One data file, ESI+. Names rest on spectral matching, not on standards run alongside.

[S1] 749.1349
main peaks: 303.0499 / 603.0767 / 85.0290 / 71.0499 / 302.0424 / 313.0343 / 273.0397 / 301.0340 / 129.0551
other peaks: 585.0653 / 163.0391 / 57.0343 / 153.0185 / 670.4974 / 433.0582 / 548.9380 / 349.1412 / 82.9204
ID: Likely formula C36H28O18 ([M+H]+, ion C36H29O18+). Likely class: Flavonoids. It comes off at 5.9 min.
Assigned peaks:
  57.0343 C3H5O+
  71.0499 C4H7O+
  85.0290 C4H5O2+
  129.0551 C6H9O3+
  153.0185 C7H5O4+
  163.0391 C9H7O3+
  273.0397 C14H9O6+
  301.0340 C15H9O7+
  302.0424 C15H10O7+•
  303.0499 C15H11O7+
  313.0343 C16H9O7+
  585.0653 C30H17O13+
  603.0767 C30H19O14+

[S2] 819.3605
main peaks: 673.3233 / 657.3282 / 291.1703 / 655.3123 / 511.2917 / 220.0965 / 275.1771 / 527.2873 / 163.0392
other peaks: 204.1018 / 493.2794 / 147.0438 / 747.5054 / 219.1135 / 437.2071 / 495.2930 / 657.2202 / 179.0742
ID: No annotation. It comes off at 5.7 min.

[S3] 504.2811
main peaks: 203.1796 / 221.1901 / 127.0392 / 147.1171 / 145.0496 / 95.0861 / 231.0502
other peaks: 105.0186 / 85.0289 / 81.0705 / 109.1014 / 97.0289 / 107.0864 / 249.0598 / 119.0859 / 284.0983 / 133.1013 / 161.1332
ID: Likely formula C24H38O10 ([M+NH4]+, ion C24H42NO10+). Likely class: Prenol lipids. It comes off at 5.7 min.
Assigned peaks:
  81.0705 C6H9+
  85.0289 C4H5O2+
  95.0861 C7H11+
  97.0289 C5H5O2+
  105.0186 C3H5O4+
  107.0864 C8H11+
  109.1014 C8H13+
  119.0859 C9H11+
  127.0392 C6H7O3+
  145.0496 C6H9O4+
  147.1171 C11H15+
  203.1796 C15H23+
  221.1901 C15H25O+
  231.0502 C9H11O7+
  249.0598 C9H13O8+
  284.0983 C9H18NO9+

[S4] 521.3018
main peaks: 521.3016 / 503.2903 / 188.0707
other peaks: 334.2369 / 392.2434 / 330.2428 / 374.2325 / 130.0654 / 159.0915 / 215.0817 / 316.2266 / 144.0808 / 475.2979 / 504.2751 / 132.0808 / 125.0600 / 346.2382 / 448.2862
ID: Likely formula C31H40N2O5 ([M+H]+, ion C31H41N2O5+). It comes off at 5.7 min.
Assigned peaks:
  125.0600 C7H9O2+
  130.0654 C9H8N+
  132.0808 C9H10N+
  144.0808 C10H10N+
  159.0915 C10H11N2+
  188.0707 C11H10NO2+
  215.0817 C12H11N2O2+
  316.2266 C20H30NO2+
  330.2428 C21H32NO2+
  334.2369 C20H32NO3+
  346.2382 C21H32NO3+
  374.2325 C22H32NO4+
  392.2434 C22H34NO5+
  448.2862 C29H38NO3+
  475.2979 C30H39N2O3+
  503.2903 C31H39N2O4+
  504.2751 C31H38NO5+
  521.3016 precursor

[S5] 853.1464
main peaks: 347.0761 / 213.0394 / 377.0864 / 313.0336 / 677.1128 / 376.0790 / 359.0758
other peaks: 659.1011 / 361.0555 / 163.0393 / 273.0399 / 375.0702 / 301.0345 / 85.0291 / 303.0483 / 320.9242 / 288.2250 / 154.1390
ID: Unknown. It comes off at 5.7 min.

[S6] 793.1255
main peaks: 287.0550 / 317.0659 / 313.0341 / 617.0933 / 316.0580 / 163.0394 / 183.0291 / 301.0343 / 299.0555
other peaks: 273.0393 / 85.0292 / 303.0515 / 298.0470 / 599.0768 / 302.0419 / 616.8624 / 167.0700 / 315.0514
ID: Unassigned. It comes off at 5.7 min.

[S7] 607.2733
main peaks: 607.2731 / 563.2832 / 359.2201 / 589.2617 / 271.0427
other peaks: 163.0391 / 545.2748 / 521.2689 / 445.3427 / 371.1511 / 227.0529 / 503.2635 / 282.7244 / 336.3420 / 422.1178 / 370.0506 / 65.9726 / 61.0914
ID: Likely formula C29H44O12 ([M+Na]+, ion C29H44NaO12+). It comes off at 5.8 min.
Assigned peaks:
  163.0391 C9H7O3+
  227.0529 C8H12NaO6+
  271.0427 C9H12NaO8+
  359.2201 C20H32NaO4+
  545.2748 C28H42NaO9+
  563.2832 C28H44NaO10+
  589.2617 C29H42NaO11+
  607.2731 precursor

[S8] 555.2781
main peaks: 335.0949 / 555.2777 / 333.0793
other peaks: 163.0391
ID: The ion is C26H44NaO11+. It comes off at 5.9 min.
Assigned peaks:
  333.0793 C11H18NaO10+
  335.0949 C11H20NaO10+
  555.2777 precursor

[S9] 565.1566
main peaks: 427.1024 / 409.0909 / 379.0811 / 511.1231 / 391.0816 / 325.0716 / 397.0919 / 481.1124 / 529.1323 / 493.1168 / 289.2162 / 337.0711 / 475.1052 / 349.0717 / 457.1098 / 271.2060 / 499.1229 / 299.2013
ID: Formula C26H28O14, ion [M+H]+. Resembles Isoschaftoside (O=c1cc(-c2ccc(O)cc2)oc2c(C3OC(CO)C(O)C(O)C3O)c(O)c(C3OCC(O)C(O)C3O)c(O)c12) but not peak for peak; possibly an isomer. Alternative with the same formula: Schaftoside (O=c1cc(-c2ccc(O)cc2)oc2c(C3OCC(O)C(O)C3O)c(O)c(C3OC(CO)C(O)C(O)C3O)c(O)c12). (Phenylpropanoids and polyketides > Flavonoids). It comes off at 5.8 min.
Assigned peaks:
  325.0716 C18H13O6+
  337.0711 C19H13O6+
  397.0919 C21H17O8+
  427.1024 C22H19O9+
  481.1124 C25H21O10+
  499.1229 C25H23O11+
  511.1231 C26H23O11+

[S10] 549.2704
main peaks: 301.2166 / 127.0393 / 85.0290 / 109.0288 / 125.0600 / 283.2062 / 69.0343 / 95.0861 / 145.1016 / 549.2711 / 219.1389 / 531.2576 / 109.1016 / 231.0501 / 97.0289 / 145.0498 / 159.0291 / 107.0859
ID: The ion is C29H41O10+. It comes off at 5.7 min.
Assigned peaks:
  69.0343 C4H5O+
  85.0290 C4H5O2+
  95.0861 C7H11+
  97.0289 C5H5O2+
  107.0859 C8H11+
  109.0288 C6H5O2+
  109.1016 C8H13+
  125.0600 C7H9O2+
  127.0393 C6H7O3+
  145.0498 C6H9O4+
  145.1016 C11H13+
  159.0291 C6H7O5+
  219.1389 C14H19O2+
  231.0501 C9H11O7+
  283.2062 C20H27O+
  301.2166 C20H29O2+
  531.2576 C29H39O9+
  549.2711 precursor

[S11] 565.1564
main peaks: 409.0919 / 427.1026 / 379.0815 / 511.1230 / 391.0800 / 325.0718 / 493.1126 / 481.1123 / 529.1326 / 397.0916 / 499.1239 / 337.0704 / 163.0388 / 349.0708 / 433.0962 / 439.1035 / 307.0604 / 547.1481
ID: Isoschaftoside, C26H28O14, [M+H]+, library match (level 2). SMILES c12oc(-c3ccc(O)cc3)cc(=O)c1c(O)c(C1OCC(O)C(O)C1O)c(O)c2C1OC(CO)C(O)C(O)C1O Ambiguous: Schaftoside (O=c1cc(-c2ccc(O)cc2)oc2c(C3OCC(O)C(O)C3O)c(O)c(C3OC(CO)C(O)C(O)C3O)c(O)c12) fits too. Compound class: Flavonoids. It comes off at 5.8 min.
Assigned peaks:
  307.0604 C18H11O5+
  325.0718 C18H13O6+
  337.0704 C19H13O6+
  397.0916 C21H17O8+
  427.1026 C22H19O9+
  439.1035 C23H19O9+
  481.1123 C25H21O10+
  493.1126 C26H21O10+
  499.1239 C25H23O11+
  511.1230 C26H23O11+

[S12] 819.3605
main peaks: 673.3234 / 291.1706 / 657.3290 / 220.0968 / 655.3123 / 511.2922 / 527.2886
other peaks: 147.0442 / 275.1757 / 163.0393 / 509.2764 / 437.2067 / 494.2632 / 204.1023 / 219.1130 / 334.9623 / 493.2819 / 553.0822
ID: Not annotated. It comes off at 5.7 min.

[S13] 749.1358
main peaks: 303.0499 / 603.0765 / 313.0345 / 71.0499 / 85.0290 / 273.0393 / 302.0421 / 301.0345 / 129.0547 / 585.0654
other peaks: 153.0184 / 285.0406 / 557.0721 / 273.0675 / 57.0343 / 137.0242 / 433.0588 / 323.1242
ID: Likely formula C36H28O18 ([M+H]+, ion C36H29O18+). Likely class: Flavonoids. It comes off at 5.8 min.
Assigned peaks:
  71.0499 C4H7O+
  85.0290 C4H5O2+
  129.0547 C6H9O3+
  153.0184 C7H5O4+
  273.0393 C14H9O6+
  285.0406 C15H9O6+
  301.0345 C15H9O7+
  302.0421 C15H10O7+•
  303.0499 C15H11O7+
  313.0345 C16H9O7+
  585.0654 C30H17O13+
  603.0765 C30H19O14+

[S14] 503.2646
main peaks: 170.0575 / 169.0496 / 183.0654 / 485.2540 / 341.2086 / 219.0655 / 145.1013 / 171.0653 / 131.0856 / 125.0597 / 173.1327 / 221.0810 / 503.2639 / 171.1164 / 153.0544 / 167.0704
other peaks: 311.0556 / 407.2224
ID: The ion is C28H39O8+. It comes off at 5.8 min.
Assigned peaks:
  125.0597 C7H9O2+
  131.0856 C10H11+
  145.1013 C11H13+
  153.0544 C8H9O3+
  167.0704 C9H11O3+
  169.0496 C8H9O4+
  170.0575 C8H10O4+•
  171.0653 C8H11O4+
  171.1164 C13H15+
  173.1327 C13H17+
  183.0654 C9H11O4+
  219.0655 C12H11O4+
  221.0810 C12H13O4+
  407.2224 C26H31O4+
  485.2540 C28H37O7+
  503.2639 precursor

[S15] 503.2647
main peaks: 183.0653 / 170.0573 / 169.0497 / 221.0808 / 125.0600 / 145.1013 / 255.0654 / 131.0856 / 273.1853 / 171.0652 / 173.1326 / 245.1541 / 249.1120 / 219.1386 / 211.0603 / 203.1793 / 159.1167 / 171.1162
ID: The ion is C28H39O8+. It comes off at 5.8 min.
Assigned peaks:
  125.0600 C7H9O2+
  131.0856 C10H11+
  145.1013 C11H13+
  159.1167 C12H15+
  169.0497 C8H9O4+
  170.0573 C8H10O4+•
  171.0652 C8H11O4+
  171.1162 C13H15+
  173.1326 C13H17+
  183.0653 C9H11O4+
  203.1793 C15H23+
  211.0603 C10H11O5+
  219.1386 C14H19O2+
  221.0808 C12H13O4+
  245.1541 C16H21O2+
  249.1120 C14H17O4+
  255.0654 C15H11O4+
  273.1853 C18H25O2+

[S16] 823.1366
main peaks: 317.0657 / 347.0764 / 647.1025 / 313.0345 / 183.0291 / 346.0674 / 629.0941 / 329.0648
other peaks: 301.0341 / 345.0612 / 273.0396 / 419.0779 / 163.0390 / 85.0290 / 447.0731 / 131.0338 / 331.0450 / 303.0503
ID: Unknown. It comes off at 5.8 min.

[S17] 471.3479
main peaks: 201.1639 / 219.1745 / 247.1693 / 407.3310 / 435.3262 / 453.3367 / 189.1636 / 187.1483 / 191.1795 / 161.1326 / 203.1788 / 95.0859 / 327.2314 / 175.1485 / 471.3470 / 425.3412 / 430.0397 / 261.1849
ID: The ion is C30H47O4+. Likely class: Prenol lipids. It comes off at 5.8 min.
Assigned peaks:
  95.0859 C7H11+
  161.1326 C12H17+
  175.1485 C13H19+
  187.1483 C14H19+
  189.1636 C14H21+
  191.1795 C14H23+
  201.1639 C15H21+
  203.1788 C15H23+
  219.1745 C15H23O+
  247.1693 C16H23O2+
  261.1849 C17H25O2+
  327.2314 C22H31O2+
  407.3310 C29H43O+
  425.3412 C29H45O2+
  435.3262 C30H43O2+
  453.3367 C30H45O3+
  471.3470 precursor

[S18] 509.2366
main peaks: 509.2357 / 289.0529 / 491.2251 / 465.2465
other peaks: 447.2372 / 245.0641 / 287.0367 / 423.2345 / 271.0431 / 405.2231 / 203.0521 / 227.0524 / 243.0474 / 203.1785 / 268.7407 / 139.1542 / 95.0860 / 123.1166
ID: Likely formula C24H38O10 ([M+Na]+, ion C24H38NaO10+). It comes off at 5.7 min.
Assigned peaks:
  245.0641 C8H14NaO7+
  271.0431 C9H12NaO8+
  287.0367 C9H12NaO9+
  289.0529 C9H14NaO9+
  423.2345 C21H36NaO7+
  447.2372 C23H36NaO7+
  465.2465 C23H38NaO8+
  491.2251 C24H36NaO9+
  509.2357 precursor

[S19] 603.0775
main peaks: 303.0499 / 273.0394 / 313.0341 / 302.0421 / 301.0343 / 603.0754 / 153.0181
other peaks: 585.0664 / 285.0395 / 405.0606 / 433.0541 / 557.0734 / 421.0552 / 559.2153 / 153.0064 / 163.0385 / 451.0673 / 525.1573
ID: The ion is C30H19O14+. Likely class: Flavonoids. It comes off at 5.8 min.
Assigned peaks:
  153.0181 C7H5O4+
  273.0394 C14H9O6+
  285.0395 C15H9O6+
  301.0343 C15H9O7+
  302.0421 C15H10O7+•
  303.0499 C15H11O7+
  313.0341 C16H9O7+
  405.0606 C22H13O8+
  585.0664 C30H17O13+
  603.0754 precursor

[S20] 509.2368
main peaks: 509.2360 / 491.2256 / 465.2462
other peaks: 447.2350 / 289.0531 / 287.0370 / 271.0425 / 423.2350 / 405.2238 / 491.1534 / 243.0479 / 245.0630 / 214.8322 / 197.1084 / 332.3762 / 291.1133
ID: Likely formula C24H38O10 ([M+Na]+, ion C24H38NaO10+). It comes off at 5.7 min.
Assigned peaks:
  271.0425 C9H12NaO8+
  287.0370 C9H12NaO9+
  289.0531 C9H14NaO9+
  405.2238 C21H34NaO6+
  423.2350 C21H36NaO7+
  447.2350 C23H36NaO7+
  465.2462 C23H38NaO8+
  491.2256 C24H36NaO9+
  509.2360 precursor

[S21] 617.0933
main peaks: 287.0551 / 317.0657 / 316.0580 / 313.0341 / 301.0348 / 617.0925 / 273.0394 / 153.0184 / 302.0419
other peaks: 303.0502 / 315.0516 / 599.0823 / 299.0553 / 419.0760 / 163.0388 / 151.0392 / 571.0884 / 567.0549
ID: Best ion formula, uncertain: C31H21O14+. Likely class: Flavonoids. It comes off at 5.8 min.
Assigned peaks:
  153.0184 C7H5O4+
  163.0388 C9H7O3+
  273.0394 C14H9O6+
  287.0551 C15H11O6+
  299.0553 C16H11O6+
  301.0348 C15H9O7+
  302.0419 C15H10O7+•
  303.0502 C15H11O7+
  313.0341 C16H9O7+
  315.0516 C16H11O7+
  316.0580 C16H12O7+•
  317.0657 C16H13O7+
  419.0760 C23H15O8+
  599.0823 C31H19O13+
  617.0925 precursor

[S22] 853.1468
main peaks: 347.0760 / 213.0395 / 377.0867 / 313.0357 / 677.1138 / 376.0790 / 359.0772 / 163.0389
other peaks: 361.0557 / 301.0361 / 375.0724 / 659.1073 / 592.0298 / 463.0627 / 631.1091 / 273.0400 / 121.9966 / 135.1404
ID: Not annotated. It comes off at 5.7 min.

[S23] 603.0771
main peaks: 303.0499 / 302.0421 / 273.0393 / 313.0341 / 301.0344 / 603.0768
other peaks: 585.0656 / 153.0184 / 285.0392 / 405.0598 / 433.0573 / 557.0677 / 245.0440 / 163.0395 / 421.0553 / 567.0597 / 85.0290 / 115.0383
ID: The ion is C30H19O14+. Likely class: Flavonoids. It comes off at 5.9 min.
Assigned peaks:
  153.0184 C7H5O4+
  273.0393 C14H9O6+
  301.0344 C15H9O7+
  302.0421 C15H10O7+•
  303.0499 C15H11O7+
  313.0341 C16H9O7+
  585.0656 C30H17O13+
  603.0768 precursor

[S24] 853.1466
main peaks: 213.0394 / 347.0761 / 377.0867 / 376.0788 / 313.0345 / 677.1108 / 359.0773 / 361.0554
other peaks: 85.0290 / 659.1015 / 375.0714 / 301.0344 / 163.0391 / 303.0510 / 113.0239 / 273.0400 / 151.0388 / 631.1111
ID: Unknown. It comes off at 5.7 min.

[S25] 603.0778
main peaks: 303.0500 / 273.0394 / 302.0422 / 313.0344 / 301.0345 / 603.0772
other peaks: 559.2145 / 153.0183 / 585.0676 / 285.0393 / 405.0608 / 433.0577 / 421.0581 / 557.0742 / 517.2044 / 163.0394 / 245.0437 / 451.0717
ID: The ion is C30H19O14+. Likely class: Flavonoids. It comes off at 5.8 min.
Assigned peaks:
  153.0183 C7H5O4+
  273.0394 C14H9O6+
  301.0345 C15H9O7+
  302.0422 C15H10O7+•
  303.0500 C15H11O7+
  313.0344 C16H9O7+
  585.0676 C30H17O13+
  603.0772 precursor

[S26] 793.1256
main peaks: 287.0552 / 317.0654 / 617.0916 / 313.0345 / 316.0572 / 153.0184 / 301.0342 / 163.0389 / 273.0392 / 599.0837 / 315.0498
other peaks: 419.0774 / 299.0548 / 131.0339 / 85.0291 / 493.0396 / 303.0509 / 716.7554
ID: Not annotated. It comes off at 5.8 min.

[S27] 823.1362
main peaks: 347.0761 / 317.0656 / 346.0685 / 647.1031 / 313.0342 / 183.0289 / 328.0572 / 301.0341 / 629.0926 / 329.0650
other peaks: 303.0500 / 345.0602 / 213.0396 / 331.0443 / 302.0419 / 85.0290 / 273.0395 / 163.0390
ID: No confident match or formula. It comes off at 5.7 min.

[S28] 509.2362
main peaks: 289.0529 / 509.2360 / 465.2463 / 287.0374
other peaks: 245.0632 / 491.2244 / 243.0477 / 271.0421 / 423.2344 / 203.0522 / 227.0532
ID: Likely formula C24H38O10 ([M+Na]+, ion C24H38NaO10+). It comes off at 5.9 min.
Assigned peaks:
  245.0632 C8H14NaO7+
  287.0374 C9H12NaO9+
  289.0529 C9H14NaO9+
  465.2463 C23H38NaO8+
  491.2244 C24H36NaO9+
  509.2360 precursor

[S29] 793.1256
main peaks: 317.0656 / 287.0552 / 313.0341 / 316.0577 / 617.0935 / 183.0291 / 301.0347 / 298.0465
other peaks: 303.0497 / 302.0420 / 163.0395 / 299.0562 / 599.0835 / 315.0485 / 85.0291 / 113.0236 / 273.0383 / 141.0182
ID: No confident match or formula. It comes off at 5.7 min.

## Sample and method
Species: Euthamia graminifolia
MS platform: Orbitrap Fusion
Setting: botanical garden, adult live plants
Material: flower
Study: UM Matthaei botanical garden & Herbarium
Keywords: Plant peptides
